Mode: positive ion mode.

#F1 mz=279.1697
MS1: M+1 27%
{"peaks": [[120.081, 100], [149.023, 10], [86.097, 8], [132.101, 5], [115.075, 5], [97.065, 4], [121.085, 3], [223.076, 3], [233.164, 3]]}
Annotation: C15H22N2O3, seen as [M+H]+. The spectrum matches H-Phe-Leu-OH, C(C)(C)CC(NC(=O)C(N)Cc1ccccc1)C(=O)O (MSI level 2). Ambiguous: Phenylalanylisoleucine (CCC(C)C(NC(=O)C(N)Cc1ccccc1)C(=O)O) fits too. It comes off at 7.4 min. CE 30.
Peaks:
  86.097 C5H12N+
  120.081 C8H10N+
  132.101 C6H14NO2+

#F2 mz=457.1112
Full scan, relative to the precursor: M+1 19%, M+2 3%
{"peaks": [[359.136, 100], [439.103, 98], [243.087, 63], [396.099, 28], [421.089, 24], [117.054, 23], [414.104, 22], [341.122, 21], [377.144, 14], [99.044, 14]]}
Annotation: Level 2: flavin mononucleotide | C17H21N4O9P | [M+H]+ | Cc1cc2nc3c(O)nc(=O)nc-3n(CC(O)C(O)C(O)COP(=O)(O)O)c2cc1C. It comes off at 6.9 min. CE 30.
Peaks:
  99.044 C5H7O2+
  117.054 C5H9O3+
  359.136 C17H19N4O5+ from *CC(O)C(O)C(O)Cn1c2nc(=O)nc(O)c-2nc2cc(C)c(C)cc21
  439.103 C17H20N4O8P+

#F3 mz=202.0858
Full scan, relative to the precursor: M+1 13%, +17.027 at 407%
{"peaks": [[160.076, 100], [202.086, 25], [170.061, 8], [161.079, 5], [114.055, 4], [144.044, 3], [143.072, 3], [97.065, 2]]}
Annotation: Ion formula C12H12NO2+; adduct and structure open. Estimated probability 0.99. It comes off at 7.0 min. CE 30.
Peaks:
  160.076 C10H10NO+
  170.061 C11H8NO+
  202.086 precursor

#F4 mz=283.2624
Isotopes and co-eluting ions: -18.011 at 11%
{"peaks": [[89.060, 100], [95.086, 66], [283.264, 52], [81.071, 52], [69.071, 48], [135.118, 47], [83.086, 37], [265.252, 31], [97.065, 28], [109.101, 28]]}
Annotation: Ion formula C18H35O2+; adduct and structure open. Estimated probability 1.00. It comes off at 6.8 min. CE 30.
Peaks:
  69.071 C5H9+
  81.071 C6H9+
  83.086 C6H11+
  95.086 C7H11+
  97.065 C6H9O+
  109.101 C8H13+
  135.118 C10H15+
  283.264 precursor

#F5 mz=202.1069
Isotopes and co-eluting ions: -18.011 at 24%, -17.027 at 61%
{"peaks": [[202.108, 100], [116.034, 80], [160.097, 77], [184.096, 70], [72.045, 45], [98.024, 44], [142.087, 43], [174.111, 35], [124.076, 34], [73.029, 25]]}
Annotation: Ion formula C9H16NO4+; adduct and structure open. Estimated probability 1.00. It comes off at 6.4 min. CE 30.
Peaks:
  72.045 C3H6NO+
  73.029 C3H5O2+
  98.024 C4H4NO2+
  116.034 C4H6NO3+
  124.076 C7H10NO+
  142.087 C7H12NO2+
  160.097 C7H14NO3+
  202.108 precursor

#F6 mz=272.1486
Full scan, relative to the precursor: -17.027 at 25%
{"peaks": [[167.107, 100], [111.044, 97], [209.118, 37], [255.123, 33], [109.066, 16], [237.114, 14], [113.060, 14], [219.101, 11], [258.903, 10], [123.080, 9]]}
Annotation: C13H22NO5+; most likely C13H18O5 as [M+NH4]+. No structure assigned. Estimated probability 0.96. It comes off at 7.5 min. CE 30.
Peaks:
  109.066 C7H9O+
  111.044 C6H7O2+
  113.060 C6H9O2+
  123.080 C8H11O+
  167.107 C10H15O2+
  209.118 C12H17O3+
  237.114 C13H17O4+
  255.123 C13H19O5+

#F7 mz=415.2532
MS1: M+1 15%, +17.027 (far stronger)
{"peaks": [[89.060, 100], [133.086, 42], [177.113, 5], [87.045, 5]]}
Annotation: Tentative: Nonaethylene glycol (C18H38O10, [M+H]+), OCCOCCOCCOCCOCCOCCOCCOCCOCCO, or a close isomer. It comes off at 7.9 min. CE 30.
Peaks:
  87.045 C4H7O2+
  89.060 C4H9O2+
  133.086 C6H13O3+
  177.113 C8H17O4+

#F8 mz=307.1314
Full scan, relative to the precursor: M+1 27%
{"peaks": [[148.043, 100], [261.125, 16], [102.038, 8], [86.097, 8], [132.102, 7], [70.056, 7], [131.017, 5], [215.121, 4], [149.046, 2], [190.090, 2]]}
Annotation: C12H23N2O5S+; most likely C12H22N2O5S as [M+H]+. No structure assigned. Estimated probability 0.99. It comes off at 6.9 min. CE 30.
Peaks:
  86.097 C5H12N+
  102.038 C4H8NS+
  131.017 C5H7O2S+
  132.102 C6H14NO2+
  148.043 C5H10NO2S+

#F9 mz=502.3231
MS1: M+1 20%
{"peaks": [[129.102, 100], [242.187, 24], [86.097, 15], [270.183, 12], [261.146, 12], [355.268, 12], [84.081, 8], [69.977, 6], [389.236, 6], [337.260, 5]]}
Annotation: C23H44N5O7+; most likely C23H43N5O7 as [M+H]+. No structure assigned. Estimated probability 0.99. It comes off at 6.6 min. CE 30.
Peaks:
  84.081 C5H10N+
  86.097 C5H12N+
  129.102 C6H13N2O+
  242.187 C12H24N3O2+
  261.146 C11H21N2O5+
  270.183 C13H24N3O3+

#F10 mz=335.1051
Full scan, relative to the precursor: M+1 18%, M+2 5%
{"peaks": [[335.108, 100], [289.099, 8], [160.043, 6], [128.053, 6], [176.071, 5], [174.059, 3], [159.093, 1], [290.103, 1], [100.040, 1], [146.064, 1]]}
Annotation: Putatively Penicillin G (C16H18N2O4S, [M+H]+): CC1(C)SC2C(NC(=O)Cc3ccccc3)C(=O)N2C1C(=O)O. It comes off at 7.8 min. CE 30.
Peaks:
  100.040 C4H6NO2+
  128.053 C6H10NS+
  146.064 C6H12NOS+
  159.093 C10H11N2+
  160.043 C6H10NO2S+
  174.059 C7H12NO2S+
  176.071 C10H10NO2+
  335.108 precursor

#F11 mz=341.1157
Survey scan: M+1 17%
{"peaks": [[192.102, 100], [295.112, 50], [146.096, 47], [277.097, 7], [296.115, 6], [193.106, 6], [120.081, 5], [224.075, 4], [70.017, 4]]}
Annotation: C15H21N2O5S+; most likely C15H20N2O5S as [M+H]+. No structure assigned. Estimated probability 1.00. It comes off at 6.5 min. CE 30.
Peaks:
  120.081 C8H10N+
  192.102 C11H14NO2+
  224.075 C11H14NO2S+
  295.112 C14H19N2O3S+
Chance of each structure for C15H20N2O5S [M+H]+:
  CC(NC(Cc1ccccc1)C(=O)O)C(=O)NC(CS)C(=O)O (in silico) (15%)
  CC(NC(Cc1ccccc1)C(=O)NC(CS)C(=O)O)C(=O)O (in silico) (4%)
  other (81%)

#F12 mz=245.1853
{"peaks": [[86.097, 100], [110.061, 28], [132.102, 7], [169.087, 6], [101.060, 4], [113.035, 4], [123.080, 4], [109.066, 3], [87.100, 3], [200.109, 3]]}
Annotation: C12H25N2O3+; most likely C12H24N2O3 as [M+H]+. No structure assigned. Estimated probability 0.94. It comes off at 6.8 min. CE 30.
Peaks:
  86.097 C5H12N+
  110.061 C6H8NO+
  132.102 C6H14NO2+
Chance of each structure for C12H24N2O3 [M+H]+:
  Isoleucylisoleucine, CCC(C)C(N)C(=O)NC(C(=O)O)C(C)CC (6%)
  Leucylleucine, CC(C)CC(N)C(=O)NC(CC(C)C)C(=O)O (5%)
  H-Leu-Ile-OH, CCC(C)C(NC(=O)C(N)CC(C)C)C(=O)O (5%)
  H-Ile-Leu-OH, CCC(C)C(N)C(=O)NC(CC(C)C)C(=O)O (4%)
  other (80%)

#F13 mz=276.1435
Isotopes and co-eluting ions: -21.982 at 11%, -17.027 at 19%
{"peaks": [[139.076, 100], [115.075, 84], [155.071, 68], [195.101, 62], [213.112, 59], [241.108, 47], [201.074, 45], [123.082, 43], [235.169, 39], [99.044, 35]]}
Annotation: C12H22NO6+; most likely C12H18O6 as [M+NH4]+. No structure assigned. Estimated probability 0.94. It comes off at 6.7 min. CE 30.
Peaks:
  99.044 C5H7O2+
  115.075 C6H11O2+
  123.082 C8H11O+
  139.076 C8H11O2+
  155.071 C8H11O3+
  195.101 C11H15O3+
  241.108 C12H17O5+

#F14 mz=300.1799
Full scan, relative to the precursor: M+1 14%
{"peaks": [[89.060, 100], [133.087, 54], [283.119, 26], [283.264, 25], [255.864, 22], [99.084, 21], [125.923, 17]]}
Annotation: Ion formula C15H26NO5+; adduct and structure open. Estimated probability 0.95. It comes off at 7.5 min. CE 30.
Peaks:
  89.060 C4H9O2+
  133.087 C6H13O3+

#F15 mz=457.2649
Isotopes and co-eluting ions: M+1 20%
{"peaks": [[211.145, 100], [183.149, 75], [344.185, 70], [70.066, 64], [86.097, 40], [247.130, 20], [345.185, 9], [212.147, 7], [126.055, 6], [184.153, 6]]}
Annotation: C21H37N4O7+; most likely C21H36N4O7 as [M+H]+. No structure assigned. Estimated probability 1.00. It comes off at 7.2 min. CE 30.
Peaks:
  70.066 C4H8N+
  86.097 C5H12N+
  126.055 C6H8NO2+
  183.149 C10H19N2O+
  211.145 C11H19N2O2+
  247.130 C10H19N2O5+

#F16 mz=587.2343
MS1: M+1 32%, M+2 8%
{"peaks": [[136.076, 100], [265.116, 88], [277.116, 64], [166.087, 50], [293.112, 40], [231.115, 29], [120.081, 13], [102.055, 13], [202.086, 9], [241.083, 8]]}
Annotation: Ion formula C28H35N4O10+; adduct and structure open. Estimated probability 0.98. It comes off at 7.3 min. CE 30.
Peaks:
  102.055 C4H8NO2+
  120.081 C8H10N+
  136.076 C8H10NO+
  166.087 C9H12NO2+
  202.086 C12H12NO2+
  241.083 C10H13N2O5+

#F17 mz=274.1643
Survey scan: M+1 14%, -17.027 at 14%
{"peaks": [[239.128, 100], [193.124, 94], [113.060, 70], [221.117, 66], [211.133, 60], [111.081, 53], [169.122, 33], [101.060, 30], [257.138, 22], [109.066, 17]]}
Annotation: C13H24NO5+; most likely C13H20O5 as [M+NH4]+. No structure assigned. Estimated probability 0.98. It comes off at 8.0 min. CE 30.
Peaks:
  101.060 C5H9O2+
  109.066 C7H9O+
  111.081 C7H11O+
  113.060 C6H9O2+
  169.122 C10H17O2+
  193.124 C12H17O2+
  211.133 C12H19O3+
  239.128 C13H19O4+
Chance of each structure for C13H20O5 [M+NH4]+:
  CC1CC(C)(C2OC(=O)C(C)C(O)C2C)OC1=O (37%)
  CC(=O)C1(C)CC2(O)CC(C)(C(C)=O)OC2(C)O1 (8%)
  other (55%)

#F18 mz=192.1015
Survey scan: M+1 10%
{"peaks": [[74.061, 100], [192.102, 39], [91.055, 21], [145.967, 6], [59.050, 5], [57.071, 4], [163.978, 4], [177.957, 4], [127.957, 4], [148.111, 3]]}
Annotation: Ion formula C11H14NO2+; adduct and structure open. Class: Benzene and substituted derivatives. Estimated probability 0.99. It comes off at 7.1 min. CE 30.
Peaks:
  57.071 C4H9+
  59.050 C3H7O+
  74.061 C3H8NO+
  91.055 C7H7+
  192.102 precursor

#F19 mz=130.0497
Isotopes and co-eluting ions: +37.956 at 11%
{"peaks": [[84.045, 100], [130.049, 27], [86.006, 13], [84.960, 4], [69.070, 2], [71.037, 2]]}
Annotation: Ion formula C5H8NO3+; adduct and structure open. Estimated probability 0.99. It comes off at 7.6 min. CE 30.
Peaks:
  84.045 C4H6NO+
  130.049 precursor
Chance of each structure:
  glutamic acid, NC(CCC(=O)O)C(=O)O as [M+H-H2O]+ (30%)
  Pyroglutamic acid, O=C1CCC(C(=O)O)N1 as [M+H]+ (18%)
  4-hydroxy-2,3-dihydro-1H-pyrrole-2-carboxylic acid, O=C(O)C1CC(O)=CN1 as [M+H]+ (6%)
  1-formylazetidine-2-carboxylic acid, O=CN1CCC1C(=O)O as [M+H]+ (3%)
  other (43%)

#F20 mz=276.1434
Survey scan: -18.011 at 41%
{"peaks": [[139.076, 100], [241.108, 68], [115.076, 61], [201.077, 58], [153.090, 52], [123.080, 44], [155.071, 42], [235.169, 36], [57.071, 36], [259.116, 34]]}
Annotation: C12H22NO6+; most likely C12H18O6 as [M+NH4]+. No structure assigned. Estimated probability 0.95. It comes off at 7.1 min. CE 30.
Peaks:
  57.071 C4H9+
  115.076 C6H11O2+
  123.080 C8H11O+
  139.076 C8H11O2+
  155.071 C8H11O3+
  201.077 C9H13O5+
  241.108 C12H17O5+

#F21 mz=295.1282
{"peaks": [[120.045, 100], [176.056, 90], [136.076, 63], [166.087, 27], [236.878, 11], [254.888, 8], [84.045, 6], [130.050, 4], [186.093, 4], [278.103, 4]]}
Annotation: C14H19N2O5+; most likely C14H18N2O5 as [M+H]+. No structure assigned. Estimated probability 1.00. It comes off at 6.3 min. CE 30.
Peaks:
  84.045 C4H6NO+
  120.045 C7H6NO+
  130.050 C5H8NO3+
  136.076 C8H10NO+
  166.087 C9H12NO2+
  176.056 C6H10NO5+
  186.093 C12H12NO+
  278.103 C14H16NO5+
Chance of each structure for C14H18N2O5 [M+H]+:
  Glutamylphenylalanine, NC(CCC(=O)NC(Cc1ccccc1)C(=O)O)C(=O)O (36%)
  other (64%)

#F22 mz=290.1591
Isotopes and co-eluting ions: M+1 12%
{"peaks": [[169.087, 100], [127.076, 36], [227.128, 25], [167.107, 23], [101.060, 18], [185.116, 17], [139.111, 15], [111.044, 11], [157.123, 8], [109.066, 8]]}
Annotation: C13H24NO6+; most likely C13H20O6 as [M+NH4]+. No structure assigned. Estimated probability 0.92. It comes off at 6.9 min. CE 30.
Peaks:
  101.060 C5H9O2+
  109.066 C7H9O+
  111.044 C6H7O2+
  127.076 C7H11O2+
  157.123 C9H17O2+
  167.107 C10H15O2+
  169.087 C9H13O3+
  227.128 C12H19O4+
Chance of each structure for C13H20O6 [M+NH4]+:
  6,8-dioxotridecanedioic acid, O=C(O)CCCCC(=O)CC(=O)CCCCC(=O)O (5%)
  CCC1CC(=O)OC(C)CC(=O)OC(C)CC(=O)O1 (3%)
  CC(C)(CC(=O)CC(=O)CC(C)(C)C(=O)O)C(=O)O (in silico) (3%)
  other (89%)

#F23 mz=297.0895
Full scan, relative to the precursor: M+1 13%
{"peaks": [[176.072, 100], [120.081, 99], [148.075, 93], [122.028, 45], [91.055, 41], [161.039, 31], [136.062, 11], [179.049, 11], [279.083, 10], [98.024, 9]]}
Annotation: C13H17N2O4S+; most likely C13H16N2O4S as [M+H]+. No structure assigned. Estimated probability 0.98. It comes off at 8.0 min. CE 30.
Peaks:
  91.055 C7H7+
  98.024 C4H4NO2+
  120.081 C8H10N+
  122.028 C3H8NO2S+
  148.075 C9H10NO+
  176.072 C10H10NO2+
  179.049 C5H11N2O3S+
Chance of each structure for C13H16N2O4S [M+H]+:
  O=C(Cc1ccccc1)NCC(=O)NC(CS)C(=O)O (in silico) (22%)
  other (78%)

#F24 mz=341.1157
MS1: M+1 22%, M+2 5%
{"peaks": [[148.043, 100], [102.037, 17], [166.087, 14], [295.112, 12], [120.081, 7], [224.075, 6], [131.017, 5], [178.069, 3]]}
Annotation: C15H21N2O5S+; most likely C15H20N2O5S as [M+H]+. No structure assigned. Estimated probability 1.00. It comes off at 7.8 min. CE 30.
Peaks:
  102.037 C4H8NS+
  120.081 C8H10N+
  131.017 C5H7O2S+
  148.043 C5H10NO2S+
  166.087 C9H12NO2+
  224.075 C11H14NO2S+
  295.112 C14H19N2O3S+
Chance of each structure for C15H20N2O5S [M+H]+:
  CC(NC(CS)C(=O)O)C(=O)NC(Cc1ccccc1)C(=O)O (in silico) (7%)
  CC(NC(CS)C(=O)NC(Cc1ccccc1)C(=O)O)C(=O)O (in silico) (6%)
  other (87%)

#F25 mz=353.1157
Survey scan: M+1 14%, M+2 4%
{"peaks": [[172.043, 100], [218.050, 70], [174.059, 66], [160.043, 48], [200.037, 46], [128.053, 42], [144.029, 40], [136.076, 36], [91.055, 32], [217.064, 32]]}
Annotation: C16H21N2O5S+; most likely C16H20N2O5S as [M+H]+. No structure assigned. Estimated probability 0.96. It comes off at 7.6 min. CE 30.
Peaks:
  91.055 C7H7+
  128.053 C6H10NS+
  136.076 C8H10NO+
  144.029 C5H6NO4+
  160.043 C6H10NO2S+
  172.043 C7H10NO2S+
  174.059 C7H12NO2S+
  218.050 C8H12NO4S+
Chance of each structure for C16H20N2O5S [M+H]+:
  Benzylpenicilloic acid, CC1(C)SC(C(NC(=O)Cc2ccccc2)C(=O)O)NC1C(=O)O (43%)
  CC1(C)C(C(=O)O)N2C(=O)C(NC(=O)Cc3ccccc3)C2[SH]1O (10%)
  CC(C)(S)C(NC=C(NC(=O)Cc1ccccc1)C(=O)O)C(=O)O (3%)
  other (44%)

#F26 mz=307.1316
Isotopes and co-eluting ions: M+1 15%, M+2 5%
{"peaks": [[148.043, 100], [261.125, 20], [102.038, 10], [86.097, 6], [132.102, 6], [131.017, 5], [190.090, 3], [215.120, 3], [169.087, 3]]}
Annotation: C12H23N2O5S+; most likely C12H22N2O5S as [M+H]+. No structure assigned. Class: Carboxylic acids and derivatives. Estimated probability 1.00. It comes off at 7.4 min. CE 30.
Peaks:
  86.097 C5H12N+
  102.038 C4H8NS+
  131.017 C5H7O2S+
  132.102 C6H14NO2+
  148.043 C5H10NO2S+

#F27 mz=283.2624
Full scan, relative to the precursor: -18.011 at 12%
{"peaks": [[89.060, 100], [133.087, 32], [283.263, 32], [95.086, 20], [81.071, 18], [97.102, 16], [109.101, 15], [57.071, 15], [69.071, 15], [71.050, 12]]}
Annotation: Ion formula C18H35O2+; adduct and structure open. Estimated probability 1.00. It comes off at 6.4 min. CE 30.
Peaks:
  57.071 C4H9+
  69.071 C5H9+
  71.050 C4H7O+
  81.071 C6H9+
  95.086 C7H11+
  97.102 C7H13+
  109.101 C8H13+
  283.263 precursor

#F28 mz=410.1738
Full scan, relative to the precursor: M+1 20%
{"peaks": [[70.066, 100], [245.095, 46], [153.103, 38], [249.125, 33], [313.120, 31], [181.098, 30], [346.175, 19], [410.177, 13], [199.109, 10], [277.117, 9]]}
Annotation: C19H28N3O5S+; most likely C19H27N3O5S as [M+H]+. No structure assigned. Estimated probability 0.99. It comes off at 8.1 min. CE 30.
Peaks:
  70.066 C4H8N+
  153.103 C8H13N2O+
  181.098 C9H13N2O2+
  199.109 C9H15N2O3+
  245.095 C16H11N3+•
  249.125 C13H17N2O3+
  313.120 C17H17N2O4+
  410.177 precursor
Chance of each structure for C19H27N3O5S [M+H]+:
  CS(=O)CCC(NC(=O)C1CCCN1)C(=O)NC(Cc1ccccc1)C(=O)O (in silico) (22%)
  other (78%)

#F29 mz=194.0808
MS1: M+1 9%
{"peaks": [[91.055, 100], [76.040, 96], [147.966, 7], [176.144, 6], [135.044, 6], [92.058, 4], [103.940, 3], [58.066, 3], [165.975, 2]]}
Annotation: [M+H]+ of C10H11NO3: Phenylacetylglycine, O=C(O)CNC(=O)Cc1ccccc1. Class: Carboxylic acids and derivatives. Estimated probability 0.92. It comes off at 6.6 min. CE 30.
Peaks:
  76.040 C2H6NO2+
  91.055 C7H7+ benzyl/tropylium
  135.044 C8H7O2+
Chance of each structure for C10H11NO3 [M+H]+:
  Phenylacetylglycine, O=C(O)CNC(=O)Cc1ccccc1 (92%)
  other (8%)

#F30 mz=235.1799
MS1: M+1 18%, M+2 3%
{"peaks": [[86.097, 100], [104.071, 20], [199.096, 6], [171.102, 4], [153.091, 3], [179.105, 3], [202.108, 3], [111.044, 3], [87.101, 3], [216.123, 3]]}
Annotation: C14H23N2O+; most likely C14H22N2O as [M+H]+. No structure assigned. Estimated probability 0.99. It comes off at 6.6 min. CE 30.
Peaks:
  86.097 C5H12N+

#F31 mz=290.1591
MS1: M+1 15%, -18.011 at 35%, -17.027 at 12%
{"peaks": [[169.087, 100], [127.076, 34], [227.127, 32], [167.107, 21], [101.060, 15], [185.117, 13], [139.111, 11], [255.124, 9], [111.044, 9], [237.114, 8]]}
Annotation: C13H24NO6+; most likely C13H20O6 as [M+NH4]+. No structure assigned. Estimated probability 0.90. It comes off at 7.2 min. CE 30.
Peaks:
  101.060 C5H9O2+
  111.044 C6H7O2+
  127.076 C7H11O2+
  139.111 C9H15O+
  167.107 C10H15O2+
  169.087 C9H13O3+
  237.114 C13H17O4+
  255.124 C13H19O5+
Chance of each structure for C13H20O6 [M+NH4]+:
  6,8-dioxotridecanedioic acid, O=C(O)CCCCC(=O)CC(=O)CCCCC(=O)O (5%)
  CCC1CC(=O)OC(C)CC(=O)OC(C)CC(=O)O1 (3%)
  CC(C)(CC(=O)CC(=O)CC(C)(C)C(=O)O)C(=O)O (in silico) (3%)
  other (89%)

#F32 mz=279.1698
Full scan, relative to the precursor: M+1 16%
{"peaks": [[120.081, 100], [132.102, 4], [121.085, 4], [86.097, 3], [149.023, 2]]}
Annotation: [M+H]+ of H-Phe-Leu-OH (C15H22N2O3); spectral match. CC(C)CC(NC(=O)C(N)Cc1ccccc1)C(=O)O Alternative with the same formula: Phenylalanylisoleucine (CCC(C)C(NC(=O)C(N)Cc1ccccc1)C(=O)O). It comes off at 8.0 min. CE 30.
Peaks:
  86.097 C5H12N+
  120.081 C8H10N+
  132.102 C6H14NO2+

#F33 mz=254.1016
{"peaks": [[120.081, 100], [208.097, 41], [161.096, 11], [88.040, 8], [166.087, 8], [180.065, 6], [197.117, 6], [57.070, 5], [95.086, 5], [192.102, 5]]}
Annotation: C12H16NO5+; most likely C12H15NO5 as [M+H]+. No structure assigned. Estimated probability 0.97. It comes off at 7.3 min. CE 30.
Peaks:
  57.070 C4H9+
  88.040 C3H6NO2+
  95.086 C7H11+
  120.081 C8H10N+
  161.096 C11H13O+
  166.087 C9H12NO2+
  192.102 C11H14NO2+
  208.097 C11H14NO3+
Chance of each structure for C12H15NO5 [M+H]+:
  O=C(NC(Cc1ccccc1)C(=O)O)C(O)CO (in silico) (14%)
  other (86%)

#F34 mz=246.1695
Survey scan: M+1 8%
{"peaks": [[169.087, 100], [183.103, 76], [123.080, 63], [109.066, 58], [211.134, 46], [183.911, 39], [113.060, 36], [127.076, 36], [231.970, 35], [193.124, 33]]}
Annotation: Ion formula C12H24NO4+; adduct and structure open. Estimated probability 0.96. It comes off at 8.1 min. CE 30.
Peaks:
  109.066 C7H9O+
  113.060 C6H9O2+
  123.080 C8H11O+
  127.076 C7H11O2+
  169.087 C9H13O3+
  183.103 C10H15O3+
  193.124 C12H17O2+
  211.134 C12H19O3+

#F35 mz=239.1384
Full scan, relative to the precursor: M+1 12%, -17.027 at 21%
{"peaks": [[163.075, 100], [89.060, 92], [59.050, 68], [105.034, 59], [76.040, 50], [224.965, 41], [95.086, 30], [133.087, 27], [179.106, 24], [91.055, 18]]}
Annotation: C12H19N2O3+; most likely C12H15NO3 as [M+NH4]+. No structure assigned. Estimated probability 0.97. It comes off at 6.6 min. CE 30.
Peaks:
  59.050 C3H7O+
  76.040 C2H6NO2+
  91.055 C7H7+
  95.086 C7H11+
  105.034 C7H5O+
  163.075 C10H11O2+
Chance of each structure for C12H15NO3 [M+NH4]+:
  Carbofuran, CNC(=O)Oc1cccc2c1OC(C)(C)C2 (36%)
  other (64%)

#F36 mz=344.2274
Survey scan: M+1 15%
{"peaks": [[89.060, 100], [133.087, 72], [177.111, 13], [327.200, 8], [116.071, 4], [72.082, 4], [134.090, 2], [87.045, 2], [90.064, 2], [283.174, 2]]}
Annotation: [M+NH4]+ of C14H30O8: heptaethylene glycol, OCCOCCOCCOCCOCCOCCOCCO. Estimated probability 0.96. It comes off at 7.0 min. CE 30.
Peaks:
  89.060 C4H9O2+ from *CCOCCO
  133.087 C6H13O3+ from *CCOCCOCCO
Chance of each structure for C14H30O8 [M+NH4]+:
  heptaethylene glycol, OCCOCCOCCOCCOCCOCCOCCO (96%)
  other (4%)

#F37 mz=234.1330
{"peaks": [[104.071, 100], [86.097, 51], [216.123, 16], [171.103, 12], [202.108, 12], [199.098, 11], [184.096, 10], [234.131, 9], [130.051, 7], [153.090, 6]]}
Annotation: C10H20NO5+; most likely C10H19NO5 as [M+H]+. No structure assigned. Estimated probability 0.99. It comes off at 6.5 min. CE 30.
Peaks:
  86.097 C5H12N+
  104.071 C4H10NO2+
  130.051 C5H8NO3+
  171.103 C9H15O3+
  199.098 C10H15O4+
  202.108 C9H16NO4+
  216.123 C10H18NO4+
Chance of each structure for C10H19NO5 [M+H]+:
  Methyl pantothenate, COC(=O)CCNC(=O)C(O)C(C)(C)CO (49%)
  4-aminobutanoyl (2R)-2,4-dihydroxy-3,3-dimethylbutanoate, CC(C)(CO)C(O)C(=O)OC(=O)CCCN (6%)
  other (45%)

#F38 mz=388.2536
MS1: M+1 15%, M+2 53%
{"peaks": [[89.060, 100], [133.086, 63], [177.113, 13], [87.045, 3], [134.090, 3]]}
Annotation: [M+NH4]+ of C16H34O9: Octaethylene glycol, OCCOCCOCCOCCOCCOCCOCCOCCO. Estimated probability 0.91. It comes off at 7.4 min. CE 30.
Peaks:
  89.060 C4H9O2+ from *CCOCCO
  133.086 C6H13O3+ from *CCOCCOCCO
  177.113 C8H17O4+ from *CCOCCOCCOCCO
Chance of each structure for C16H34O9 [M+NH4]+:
  Octaethylene glycol, OCCOCCOCCOCCOCCOCCOCCOCCO (91%)
  other (9%)

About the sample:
Species: Homo sapiens
Instrument: Agilent 6545 QTOF
Preparation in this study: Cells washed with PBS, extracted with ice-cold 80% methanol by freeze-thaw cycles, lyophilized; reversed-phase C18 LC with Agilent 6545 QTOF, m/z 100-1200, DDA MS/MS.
Genotype: KDM2B knockdown (shKDM2B)
Material: breast cancer cells
Extract: 80% methanol
Strain: MDA-MB-231
Run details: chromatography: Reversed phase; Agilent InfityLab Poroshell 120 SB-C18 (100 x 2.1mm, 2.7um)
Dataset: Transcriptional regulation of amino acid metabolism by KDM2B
